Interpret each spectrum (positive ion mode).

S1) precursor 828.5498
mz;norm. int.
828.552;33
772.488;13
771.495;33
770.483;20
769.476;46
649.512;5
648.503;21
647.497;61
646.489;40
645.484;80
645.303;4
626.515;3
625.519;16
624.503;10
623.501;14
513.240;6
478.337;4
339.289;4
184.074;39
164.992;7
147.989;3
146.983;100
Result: The ion is C46H80NNaO8P+. Likely class: Glycerophospholipids. Confidence 0.98. It comes off at 424 s.
Annotated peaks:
- 164.992 = C2H7NaO5P+
- 769.476 = C43H71NaO8P+ loss of C3H9N
- 771.495 = C43H73NaO8P+ loss of C3H7N
- 772.488 = C42H72NNaO8P+ loss of C4H8
- 828.552 = C46H80NNaO8P+ (precursor)

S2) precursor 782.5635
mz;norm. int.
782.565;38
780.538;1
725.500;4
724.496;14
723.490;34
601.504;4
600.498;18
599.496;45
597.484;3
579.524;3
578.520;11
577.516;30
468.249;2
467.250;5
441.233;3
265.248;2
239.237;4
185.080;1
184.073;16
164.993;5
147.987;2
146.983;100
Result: The ion is C42H82NNaO8P+. Likely class: Glycerophospholipids. Confidence 1.00. It comes off at 646 s.
Annotated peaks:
- 467.250 = C23H41NaO6P+
- 723.490 = C39H73NaO8P+ loss of C3H9N
- 782.565 = C42H82NNaO8P+ (precursor)

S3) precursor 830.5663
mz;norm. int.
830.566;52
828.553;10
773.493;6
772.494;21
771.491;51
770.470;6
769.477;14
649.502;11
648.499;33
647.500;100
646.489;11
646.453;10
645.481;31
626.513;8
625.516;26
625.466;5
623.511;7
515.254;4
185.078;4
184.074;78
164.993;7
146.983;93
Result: [M+Na]+ of PC 38:5, C46H82NO8P. Confidence 0.92. It comes off at 461 s.
Annotated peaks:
- 515.254 = C27H41NaO6P+
- 771.491 = C43H73NaO8P+ loss of C3H9N
- 830.566 = C46H82NNaO8P+ (precursor)

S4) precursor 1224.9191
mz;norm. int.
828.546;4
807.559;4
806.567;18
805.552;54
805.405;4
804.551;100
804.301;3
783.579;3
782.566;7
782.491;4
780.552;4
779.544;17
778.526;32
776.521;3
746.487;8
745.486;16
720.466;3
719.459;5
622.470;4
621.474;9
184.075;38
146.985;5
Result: Not annotated. It comes off at 392 s.

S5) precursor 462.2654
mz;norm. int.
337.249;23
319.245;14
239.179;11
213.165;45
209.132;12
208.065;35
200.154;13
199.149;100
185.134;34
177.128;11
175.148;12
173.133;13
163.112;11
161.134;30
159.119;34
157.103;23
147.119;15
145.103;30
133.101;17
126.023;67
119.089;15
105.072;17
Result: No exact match. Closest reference: Taurodeoxycholic acid, CC(CCC(=O)NCCS(=O)(=O)O)C1CCC2C3CCC4CC(O)CCC4(C)C3CC(O)C12C ([M+H-2H2O]+ 464.2829), shifted by -2.0157 (-H2). Ion formula C26H40NO4S+. The scaffold is a hypothesis. It comes off at 233 s.
Annotated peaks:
- 105.072 = C5H13S+
- 119.089 = C6H15S+
- 126.023 = C2H8NO3S+
- 133.101 = C10H13+
- 145.103 = C8H17S+
- 147.119 = C8H19S+
- 157.103 = C9H17S+
- 159.119 = C9H19S+
- 161.134 = C9H21S+
- 163.112 = C11H15O+
- 173.133 = C13H17+
- 175.148 = C13H19+
- 177.128 = C12H17O+
- 208.065 = C7H14NO4S+
- 209.132 = C16H17+
- 239.179 = C18H23+
- 337.249 = C24H33O+ loss of C2H7NO3S

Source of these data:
Source given for the study: animalia
Acquired on: maXis
Preparation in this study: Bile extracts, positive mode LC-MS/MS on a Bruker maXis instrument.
Method: positive mode LC-MS/MS, maXis
Material: bile
Study: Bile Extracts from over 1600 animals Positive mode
Tags: Bile Acids, Animals, Bile Salts
